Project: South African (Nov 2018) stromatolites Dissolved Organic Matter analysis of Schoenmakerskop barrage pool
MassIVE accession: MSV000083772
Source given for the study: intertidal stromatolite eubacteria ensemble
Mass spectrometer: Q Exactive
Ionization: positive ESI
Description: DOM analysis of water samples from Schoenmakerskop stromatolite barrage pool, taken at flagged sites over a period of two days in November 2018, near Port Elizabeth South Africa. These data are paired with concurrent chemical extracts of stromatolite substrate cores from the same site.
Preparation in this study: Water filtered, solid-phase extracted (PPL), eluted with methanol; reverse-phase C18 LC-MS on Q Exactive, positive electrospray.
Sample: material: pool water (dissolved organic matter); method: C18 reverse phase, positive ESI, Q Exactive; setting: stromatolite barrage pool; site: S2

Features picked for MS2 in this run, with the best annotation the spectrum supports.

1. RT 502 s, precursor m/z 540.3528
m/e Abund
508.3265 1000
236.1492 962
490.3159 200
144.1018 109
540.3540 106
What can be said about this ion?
Likely formula C29H49NO8 ([M+H]+, ion C29H50NO8+). Estimated probability 0.81.
Fragment ions: 144.1018 C7H14NO2+ | 236.1492 C10H22NO5+ | 490.3159 C28H44NO6+ loss of CH6O2 | 508.3265 C28H46NO7+ loss of CH4O | 540.3540 C29H50NO8+ (precursor)

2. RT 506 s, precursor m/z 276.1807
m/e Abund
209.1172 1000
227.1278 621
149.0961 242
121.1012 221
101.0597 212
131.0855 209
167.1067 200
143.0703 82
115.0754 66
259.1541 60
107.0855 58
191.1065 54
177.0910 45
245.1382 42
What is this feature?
The ion is C13H26NO5+. Estimated probability 1.00.
Fragment ions: 101.0597 C5H9O2+ | 107.0855 C8H11+ | 115.0754 C6H11O2+ | 131.0855 C10H11+ | 143.0703 C7H11O3+ | 149.0961 C10H13O+ | 167.1067 C10H15O2+ | 177.0910 C11H13O2+ loss of C2H13NO3 | 191.1065 C12H15O2+ loss of CH11NO3 | 209.1172 C12H17O3+ loss of CH9NO2 | 227.1278 C12H19O4+ loss of CH7NO | 245.1382 C12H21O5+ loss of CH5N | 259.1541 C13H23O5+ loss of NH3

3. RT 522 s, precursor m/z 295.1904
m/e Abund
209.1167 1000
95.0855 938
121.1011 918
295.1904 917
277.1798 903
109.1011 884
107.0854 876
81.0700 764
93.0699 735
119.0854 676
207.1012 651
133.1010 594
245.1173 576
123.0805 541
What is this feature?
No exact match. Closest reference: Walleminone, C=C1CC(O)C(O)C(C)C(=O)CC2C1CC2(C)C ([M+H]+ 253.1798), shifted by +42.0106 (+C2H2O). Likely C17H26O4, observed as [M+H]+. The scaffold is a hypothesis.
Fragment ions: 81.0700 C6H9+ | 93.0699 C7H9+ | 95.0855 C7H11+ | 107.0854 C8H11+ | 109.1011 C8H13+ | 119.0854 C9H11+ | 123.0805 C8H11O+ | 133.1010 C10H13+ | 207.1012 C12H15O3+ loss of C5H12O | 209.1167 C12H17O3+ loss of C5H10O | 277.1798 C17H25O3+ loss of H2O | 295.1904 C17H27O4+ (precursor)

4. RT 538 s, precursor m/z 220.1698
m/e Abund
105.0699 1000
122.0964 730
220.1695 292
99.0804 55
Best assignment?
Likely formula C14H21NO ([M+H]+, ion C14H22NO+). Estimated probability 1.00.
Fragment ions: 99.0804 C6H11O+ | 105.0699 C8H9+ | 122.0964 C8H12N+ loss of C6H10O | 220.1695 C14H22NO+ (precursor)
Ranked candidates for C14H21NO [M+H]+: 3-methyl-N-(2-phenylethyl)pentanamide, CCC(C)CC(=O)NCCc1ccccc1, p=0.13 | Phenylethylamide 219.2, CCCCCC(=O)NCCc1ccccc1, p=0.09 | other, p=0.78

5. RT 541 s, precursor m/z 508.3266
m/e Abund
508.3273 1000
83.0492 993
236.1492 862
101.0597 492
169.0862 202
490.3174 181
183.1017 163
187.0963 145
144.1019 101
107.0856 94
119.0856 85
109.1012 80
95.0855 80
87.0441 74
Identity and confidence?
The ion is C28H46NO7+. Estimated probability 0.99.
Fragment ions: 83.0492 C5H7O+ | 87.0441 C4H7O2+ | 95.0855 C7H11+ | 101.0597 C5H9O2+ | 107.0856 C8H11+ | 109.1012 C8H13+ | 119.0856 C9H11+ | 144.1019 C7H14NO2+ | 169.0862 C9H13O3+ | 183.1017 C10H15O3+ | 187.0963 C9H15O4+ | 236.1492 C10H22NO5+ | 490.3174 C28H44NO6+ loss of H2O | 508.3273 C28H46NO7+ (precursor)

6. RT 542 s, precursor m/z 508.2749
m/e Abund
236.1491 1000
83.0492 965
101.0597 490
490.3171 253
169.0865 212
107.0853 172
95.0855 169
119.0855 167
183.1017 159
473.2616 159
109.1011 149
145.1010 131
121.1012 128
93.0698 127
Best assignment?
The ion is C23H42NO11+. Class: Carboxylic acids and derivatives. Estimated probability 0.99.
Fragment ions: 83.0492 C5H7O+ | 93.0698 C7H9+ | 95.0855 C7H11+ | 101.0597 C5H9O2+ | 107.0853 C8H11+ | 109.1011 C8H13+ | 119.0855 C9H11+ | 145.1010 C11H13+ | 169.0865 C9H13O3+ | 183.1017 C10H15O3+ | 236.1491 C10H22NO5+ | 473.2616 C23H39NO9+•

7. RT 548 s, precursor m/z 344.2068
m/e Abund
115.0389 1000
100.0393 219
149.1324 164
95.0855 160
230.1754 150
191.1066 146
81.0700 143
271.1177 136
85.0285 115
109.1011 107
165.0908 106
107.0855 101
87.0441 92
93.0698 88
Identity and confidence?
The ion is C17H30NO6+. Estimated probability 0.91.
Fragment ions: 81.0700 C6H9+ | 85.0285 C4H5O2+ | 87.0441 C4H7O2+ | 93.0698 C7H9+ | 95.0855 C7H11+ | 100.0393 C4H6NO2+ | 107.0855 C8H11+ | 109.1011 C8H13+ | 115.0389 C5H7O3+ | 149.1324 C11H17+ | 165.0908 C10H13O2+ | 230.1754 C12H24NO3+ | 271.1177 C13H19O6+ loss of C4H11N

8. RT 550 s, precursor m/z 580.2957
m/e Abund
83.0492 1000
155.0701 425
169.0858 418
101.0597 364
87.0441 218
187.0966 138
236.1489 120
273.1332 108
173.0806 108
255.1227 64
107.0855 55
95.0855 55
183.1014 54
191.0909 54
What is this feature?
Likely formula C26H42O13 ([M+NH4]+, ion C26H46NO13+). Estimated probability 0.97.
Fragment ions: 83.0492 C5H7O+ | 87.0441 C4H7O2+ | 95.0855 C7H11+ | 101.0597 C5H9O2+ | 107.0855 C8H11+ | 155.0701 C8H11O3+ | 169.0858 C9H13O3+ | 173.0806 C8H13O4+ | 183.1014 C10H15O3+ | 187.0966 C9H15O4+ | 191.0909 C8H15O5+ | 236.1489 C10H22NO5+ | 255.1227 C13H19O5+ | 273.1332 C13H21O6+

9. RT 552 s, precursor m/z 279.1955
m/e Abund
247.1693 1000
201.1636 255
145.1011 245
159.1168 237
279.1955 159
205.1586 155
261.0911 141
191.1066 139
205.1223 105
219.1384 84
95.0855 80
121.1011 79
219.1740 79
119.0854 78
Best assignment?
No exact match. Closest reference: Methyl jasmonate, CCC=CCC1C(=O)CCC1CC(=O)OC ([M+H]+ 225.1485), shifted by +54.0470 (+C4H6). So [M+H]+ of C17H26O3. The scaffold is a hypothesis.
Fragment ions: 95.0855 C7H11+ | 119.0854 C9H11+ | 145.1011 C11H13+ | 159.1168 C12H15+ | 191.1066 C12H15O2+ loss of C5H12O | 201.1636 C15H21+ loss of C2H6O3 | 205.1223 C13H17O2+ loss of C4H10O | 205.1586 C14H21O+ loss of C3H6O2 | 219.1384 C14H19O2+ loss of C3H8O | 219.1740 C15H23O+ loss of C2H4O2 | 247.1693 C16H23O2+ loss of CH4O | 279.1955 C17H27O3+ (precursor)

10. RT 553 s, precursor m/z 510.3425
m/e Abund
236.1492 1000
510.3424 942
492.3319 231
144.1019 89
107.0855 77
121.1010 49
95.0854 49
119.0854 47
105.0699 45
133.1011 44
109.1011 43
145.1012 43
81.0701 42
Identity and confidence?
Likely formula C28H47NO7 ([M+H]+, ion C28H48NO7+). Estimated probability 0.85.
Fragment ions: 81.0701 C6H9+ | 95.0854 C7H11+ | 105.0699 C8H9+ | 107.0855 C8H11+ | 109.1011 C8H13+ | 119.0854 C9H11+ | 133.1011 C10H13+ | 144.1019 C7H14NO2+ | 145.1012 C11H13+ | 236.1492 C10H22NO5+ | 492.3319 C28H46NO6+ loss of H2O | 510.3424 C28H48NO7+ (precursor)

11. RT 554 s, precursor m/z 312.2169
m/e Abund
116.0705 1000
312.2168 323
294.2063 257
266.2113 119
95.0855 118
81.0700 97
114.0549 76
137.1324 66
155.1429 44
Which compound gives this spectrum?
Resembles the [M+H]+ spectrum of 3-hydroxydecanoyl proline (CCCCCCCC(O)CC(=O)N1CCCC1C(=O)O, m/z 286.2013); the precursor differs by +C2H2. Formula C17H29NO4, [M+H]+. The scaffold is a hypothesis.
Fragment ions: 81.0700 C6H9+ | 95.0855 C7H11+ | 114.0549 C5H8NO2+ | 116.0705 C5H10NO2+ | 137.1324 C10H17+ | 266.2113 C16H28NO2+ loss of CH2O2 | 294.2063 C17H28NO3+ loss of H2O | 312.2168 C17H30NO4+ (precursor)

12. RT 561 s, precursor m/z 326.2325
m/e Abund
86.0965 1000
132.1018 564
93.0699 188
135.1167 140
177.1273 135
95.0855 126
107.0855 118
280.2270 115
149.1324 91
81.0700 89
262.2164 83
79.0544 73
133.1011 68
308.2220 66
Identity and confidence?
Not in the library, but it fragments like 3-hydroxylauroyl leucine (CCCCCCCCCC(O)CC(=O)NC(CC(C)C)C(=O)O) offset by -4.0313 = -H4. That gives C18H31NO4 ([M+H]+). Likely change: four fewer hydrogens (two more double bonds or rings). The link is tentative.
Fragment ions: 79.0544 C6H7+ | 81.0700 C6H9+ | 86.0965 C5H12N+ | 93.0699 C7H9+ | 95.0855 C7H11+ | 107.0855 C8H11+ | 132.1018 C6H14NO2+ | 177.1273 C12H17O+ | 262.2164 C17H28NO+ loss of CH2O2 + H2O | 280.2270 C17H30NO2+ loss of CH2O2 | 308.2220 C18H30NO3+ loss of H2O

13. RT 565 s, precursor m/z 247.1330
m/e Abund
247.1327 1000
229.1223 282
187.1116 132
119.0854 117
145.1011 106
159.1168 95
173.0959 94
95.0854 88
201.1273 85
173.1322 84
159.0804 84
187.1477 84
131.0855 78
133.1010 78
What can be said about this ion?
The ion is C15H19O3+. Estimated probability 1.00.
Fragment ions: 95.0854 C7H11+ | 119.0854 C9H11+ | 131.0855 C10H11+ | 133.1010 C10H13+ | 145.1011 C11H13+ | 159.0804 C11H11O+ loss of C4H8O2 | 159.1168 C12H15+ loss of C3H4O3 | 173.0959 C12H13O+ loss of C3H6O2 | 173.1322 C13H17+ loss of C2H2O3 | 187.1116 C13H15O+ loss of C2H4O2 | 201.1273 C14H17O+ loss of CH2O2 | 229.1223 C15H17O2+ loss of H2O | 247.1327 C15H19O3+ (precursor)

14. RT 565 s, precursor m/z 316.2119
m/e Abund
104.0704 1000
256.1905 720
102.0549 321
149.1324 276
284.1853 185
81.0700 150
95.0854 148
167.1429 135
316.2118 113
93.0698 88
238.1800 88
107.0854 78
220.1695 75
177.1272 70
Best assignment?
Likely formula C16H29NO5 ([M+H]+, ion C16H30NO5+). Estimated probability 0.88.
Fragment ions: 81.0700 C6H9+ | 93.0698 C7H9+ | 95.0854 C7H11+ | 102.0549 C4H8NO2+ | 104.0704 C4H10NO2+ | 107.0854 C8H11+ | 149.1324 C11H17+ | 167.1429 C11H19O+ | 220.1695 C14H22NO+ loss of C2H8O4 | 238.1800 C14H24NO2+ loss of C2H6O3 | 256.1905 C14H26NO3+ loss of C2H4O2 | 284.1853 C15H26NO4+ loss of CH4O | 316.2118 C16H30NO5+ (precursor)

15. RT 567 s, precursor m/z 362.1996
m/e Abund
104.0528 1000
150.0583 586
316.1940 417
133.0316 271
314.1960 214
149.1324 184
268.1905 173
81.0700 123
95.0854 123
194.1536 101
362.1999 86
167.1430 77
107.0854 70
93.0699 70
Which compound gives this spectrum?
Likely formula C17H31NO5S ([M+H]+, ion C17H32NO5S+). Estimated probability 0.99.
Fragment ions: 81.0700 C6H9+ | 93.0699 C7H9+ | 95.0854 C7H11+ | 104.0528 C4H10NS+ | 107.0854 C8H11+ | 133.0316 C5H9O2S+ | 149.1324 C11H17+ | 150.0583 C5H12NO2S+ | 167.1430 C11H19O+ | 194.1536 C12H20NO+ | 268.1905 C15H26NO3+ loss of C2H6O2S | 314.1960 C16H28NO5+ loss of CH4S | 316.1940 C16H30NO3S+ loss of CH2O2 | 362.1999 C17H32NO5S+ (precursor)

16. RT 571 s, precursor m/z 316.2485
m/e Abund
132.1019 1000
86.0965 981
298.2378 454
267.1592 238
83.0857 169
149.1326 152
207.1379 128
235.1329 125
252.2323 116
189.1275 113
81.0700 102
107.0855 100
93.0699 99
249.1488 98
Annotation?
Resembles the [M+H]+ spectrum of 3-hydroxydecanoyl leucine (CCCCCCCC(O)CC(=O)NC(CC(C)C)C(=O)O, m/z 302.2326); the precursor differs by +CH2. Ion C17H34NO4+, neutral C17H33NO4. The formula is firmer than the structure.
Fragment ions: 81.0700 C6H9+ | 83.0857 C6H11+ | 86.0965 C5H12N+ | 93.0699 C7H9+ | 107.0855 C8H11+ | 132.1019 C6H14NO2+ | 149.1326 C11H17+ | 252.2323 C16H30NO+ loss of CH2O2 + H2O | 298.2378 C17H32NO3+ loss of H2O

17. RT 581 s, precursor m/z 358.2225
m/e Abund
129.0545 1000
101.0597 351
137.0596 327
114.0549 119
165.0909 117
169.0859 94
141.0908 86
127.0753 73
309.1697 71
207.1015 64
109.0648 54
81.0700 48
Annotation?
The ion is C18H32NO6+. Estimated probability 0.95.
Fragment ions: 81.0700 C6H9+ | 101.0597 C5H9O2+ | 109.0648 C7H9O+ | 127.0753 C7H11O2+ | 129.0545 C6H9O3+ | 137.0596 C8H9O2+ | 141.0908 C8H13O2+ | 165.0909 C10H13O2+ | 169.0859 C9H13O3+ | 309.1697 C17H25O5+ loss of CH7NO

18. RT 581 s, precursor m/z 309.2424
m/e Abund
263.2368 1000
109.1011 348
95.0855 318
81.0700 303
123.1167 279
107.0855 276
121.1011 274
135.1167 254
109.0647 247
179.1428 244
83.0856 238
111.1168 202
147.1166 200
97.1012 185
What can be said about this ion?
The ion is C19H33O3+. Estimated probability 1.00.
Fragment ions: 81.0700 C6H9+ | 83.0856 C6H11+ | 95.0855 C7H11+ | 97.1012 C7H13+ | 107.0855 C8H11+ | 109.0647 C7H9O+ | 109.1011 C8H13+ | 111.1168 C8H15+ | 123.1167 C9H15+ | 135.1167 C10H15+ | 147.1166 C11H15+ | 179.1428 C12H19O+ | 263.2368 C18H31O+ loss of CH2O2

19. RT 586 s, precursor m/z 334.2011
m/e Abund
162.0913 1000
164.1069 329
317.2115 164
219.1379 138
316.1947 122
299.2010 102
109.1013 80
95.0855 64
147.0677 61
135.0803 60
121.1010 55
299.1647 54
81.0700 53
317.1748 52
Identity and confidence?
The ion is C19H28NO4+. Estimated probability 0.96.
Fragment ions: 81.0700 C6H9+ | 95.0855 C7H11+ | 109.1013 C8H13+ | 135.0803 C9H11O+ | 162.0913 C10H12NO+ | 164.1069 C10H14NO+ | 219.1379 C14H19O2+ | 299.1647 C19H23O3+ loss of H2O + NH3 | 317.1748 C19H25O4+ loss of NH3

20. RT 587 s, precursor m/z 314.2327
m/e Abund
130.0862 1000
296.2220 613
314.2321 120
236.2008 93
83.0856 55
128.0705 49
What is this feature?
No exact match. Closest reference: 3-hydroxyundecanoyl proline, CCCCCCCCC(O)CC(=O)N1CCCC1C(=O)O ([M+H]+ 300.2169), shifted by +14.0157 (+CH2). Likely C17H31NO4, observed as [M+H]+. The link is tentative.
Fragment ions: 83.0856 C6H11+ | 128.0705 C6H10NO2+ | 130.0862 C6H12NO2+ | 236.2008 C15H26NO+ loss of C2H6O3 | 296.2220 C17H30NO3+ loss of H2O | 314.2321 C17H32NO4+ (precursor)

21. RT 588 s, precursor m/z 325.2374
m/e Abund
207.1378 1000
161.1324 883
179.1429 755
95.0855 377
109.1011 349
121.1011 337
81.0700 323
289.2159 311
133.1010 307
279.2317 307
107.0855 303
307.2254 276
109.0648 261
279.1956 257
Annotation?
Likely formula C19H32O4 ([M+H]+, ion C19H33O4+). Estimated probability 0.84.
Fragment ions: 81.0700 C6H9+ | 95.0855 C7H11+ | 107.0855 C8H11+ | 109.0648 C7H9O+ | 109.1011 C8H13+ | 133.1010 C10H13+ | 161.1324 C12H17+ | 179.1429 C12H19O+ | 207.1378 C13H19O2+ | 279.1956 C17H27O3+ loss of C2H6O | 279.2317 C18H31O2+ loss of CH2O2 | 289.2159 C19H29O2+ loss of 2 H2O

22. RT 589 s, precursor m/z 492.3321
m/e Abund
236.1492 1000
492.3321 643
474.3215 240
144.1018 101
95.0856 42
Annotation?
LDGTS 18:5, C28H45NO6, [M+H]+; lyso-DGTS or lyso-DGTA betaine lipid by its class-specific fragments.
Fragment ions: 95.0856 C7H11+ | 144.1018 C7H14NO2+ | 236.1492 C10H22NO5+ | 474.3215 C28H44NO5+ loss of H2O | 492.3321 C28H46NO6+ (precursor)

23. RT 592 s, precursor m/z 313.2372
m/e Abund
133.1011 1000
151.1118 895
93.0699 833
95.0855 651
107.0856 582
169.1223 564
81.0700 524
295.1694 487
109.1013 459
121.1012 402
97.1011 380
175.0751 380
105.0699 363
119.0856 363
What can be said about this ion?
The ion is C18H33O4+. Estimated probability 1.00.
Fragment ions: 81.0700 C6H9+ | 93.0699 C7H9+ | 95.0855 C7H11+ | 97.1011 C7H13+ | 105.0699 C8H9+ | 107.0856 C8H11+ | 109.1013 C8H13+ | 119.0856 C9H11+ | 133.1011 C10H13+ | 151.1118 C10H15O+ | 169.1223 C10H17O2+

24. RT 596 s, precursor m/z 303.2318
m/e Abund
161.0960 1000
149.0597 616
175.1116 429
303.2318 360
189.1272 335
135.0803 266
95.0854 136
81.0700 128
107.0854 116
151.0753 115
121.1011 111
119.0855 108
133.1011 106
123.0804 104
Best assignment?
The ion is C20H31O2+. Estimated probability 1.00.
Fragment ions: 81.0700 C6H9+ | 95.0854 C7H11+ | 107.0854 C8H11+ | 119.0855 C9H11+ | 123.0804 C8H11O+ | 133.1011 C10H13+ | 135.0803 C9H11O+ | 149.0597 C9H9O2+ | 151.0753 C9H11O2+ | 161.0960 C11H13O+ | 175.1116 C12H15O+ | 189.1272 C13H17O+ | 303.2318 C20H31O2+ (precursor)

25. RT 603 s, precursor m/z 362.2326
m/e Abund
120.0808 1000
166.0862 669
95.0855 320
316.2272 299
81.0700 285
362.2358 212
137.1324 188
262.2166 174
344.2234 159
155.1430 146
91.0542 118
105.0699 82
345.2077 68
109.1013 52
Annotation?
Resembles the [M+H]+ spectrum of FA 12:2 amide of phenylalanine (m/z 344.2220); the precursor differs by +H2O. Ion formula C21H32NO4+. The link is tentative.
Fragment ions: 81.0700 C6H9+ | 91.0542 C7H7+ | 95.0855 C7H11+ | 105.0699 C8H9+ | 109.1013 C8H13+ | 120.0808 C8H10N+ | 166.0862 C9H12NO2+ | 316.2272 C20H30NO2+ loss of CH2O2 | 362.2358 C21H32NO4+ (precursor)

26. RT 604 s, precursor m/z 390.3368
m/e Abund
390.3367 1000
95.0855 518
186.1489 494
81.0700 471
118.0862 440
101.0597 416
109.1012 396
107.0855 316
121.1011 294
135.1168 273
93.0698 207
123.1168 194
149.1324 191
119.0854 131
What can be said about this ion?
Likely formula C25H43NO2 ([M+H]+, ion C25H44NO2+). Estimated probability 0.89.
Fragment ions: 81.0700 C6H9+ | 93.0698 C7H9+ | 95.0855 C7H11+ | 101.0597 C5H9O2+ | 107.0855 C8H11+ | 109.1012 C8H13+ | 118.0862 C5H12NO2+ | 119.0854 C9H11+ | 123.1168 C9H15+ | 135.1168 C10H15+ | 149.1324 C11H17+ | 186.1489 C10H20NO2+ | 390.3367 C25H44NO2+ (precursor)

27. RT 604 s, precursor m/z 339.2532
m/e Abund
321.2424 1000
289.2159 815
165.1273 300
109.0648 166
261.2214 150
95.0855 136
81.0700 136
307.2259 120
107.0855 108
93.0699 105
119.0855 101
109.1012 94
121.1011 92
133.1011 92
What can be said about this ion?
The ion is C20H35O4+. Estimated probability 1.00.
Fragment ions: 81.0700 C6H9+ | 93.0699 C7H9+ | 95.0855 C7H11+ | 107.0855 C8H11+ | 109.0648 C7H9O+ | 109.1012 C8H13+ | 119.0855 C9H11+ | 133.1011 C10H13+ | 165.1273 C11H17O+ | 261.2214 C18H29O+ loss of C2H6O3 | 289.2159 C19H29O2+ loss of CH6O2 | 307.2259 C19H31O3+ loss of CH4O | 321.2424 C20H33O3+ loss of H2O

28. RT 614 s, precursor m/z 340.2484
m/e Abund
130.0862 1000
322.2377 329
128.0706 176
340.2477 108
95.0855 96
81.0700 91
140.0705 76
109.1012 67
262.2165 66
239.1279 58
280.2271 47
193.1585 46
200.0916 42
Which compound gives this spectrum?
Likely formula C19H33NO4 ([M+H]+, ion C19H34NO4+). Estimated probability 0.84.
Fragment ions: 81.0700 C6H9+ | 95.0855 C7H11+ | 109.1012 C8H13+ | 128.0706 C6H10NO2+ | 130.0862 C6H12NO2+ | 140.0705 C7H10NO2+ | 193.1585 C13H21O+ | 200.0916 C9H14NO4+ | 239.1279 C13H19O4+ | 262.2165 C17H28NO+ loss of C2H6O3 | 280.2271 C17H30NO2+ loss of C2H4O2 | 322.2377 C19H32NO3+ loss of H2O | 340.2477 C19H34NO4+ (precursor)

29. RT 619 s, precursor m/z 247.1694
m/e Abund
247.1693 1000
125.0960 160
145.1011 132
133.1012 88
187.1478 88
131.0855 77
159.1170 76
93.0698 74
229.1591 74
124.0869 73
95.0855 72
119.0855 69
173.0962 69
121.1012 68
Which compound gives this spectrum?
The ion is C16H23O2+. Estimated probability 1.00.
Fragment ions: 93.0698 C7H9+ | 95.0855 C7H11+ | 119.0855 C9H11+ | 125.0960 C8H13O+ | 131.0855 C10H11+ | 133.1012 C10H13+ | 145.1011 C11H13+ | 159.1170 C12H15+ loss of C4H8O2 | 173.0962 C12H13O+ loss of C4H10O | 187.1478 C14H19+ loss of C2H4O2 | 229.1591 C16H21O+ loss of H2O | 247.1693 C16H23O2+ (precursor)

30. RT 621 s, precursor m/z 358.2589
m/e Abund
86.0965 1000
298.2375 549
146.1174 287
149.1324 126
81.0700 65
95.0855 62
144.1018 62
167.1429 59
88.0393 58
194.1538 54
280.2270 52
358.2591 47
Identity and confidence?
The ion is C19H36NO5+. Class: Carboxylic acids and derivatives. Estimated probability 0.95.
Fragment ions: 81.0700 C6H9+ | 86.0965 C5H12N+ | 88.0393 C3H6NO2+ | 95.0855 C7H11+ | 144.1018 C7H14NO2+ | 146.1174 C7H16NO2+ | 149.1324 C11H17+ | 167.1429 C11H19O+ | 194.1538 C12H20NO+ | 280.2270 C17H30NO2+ loss of C2H6O3 | 298.2375 C17H32NO3+ loss of C2H4O2 | 358.2591 C19H36NO5+ (precursor)
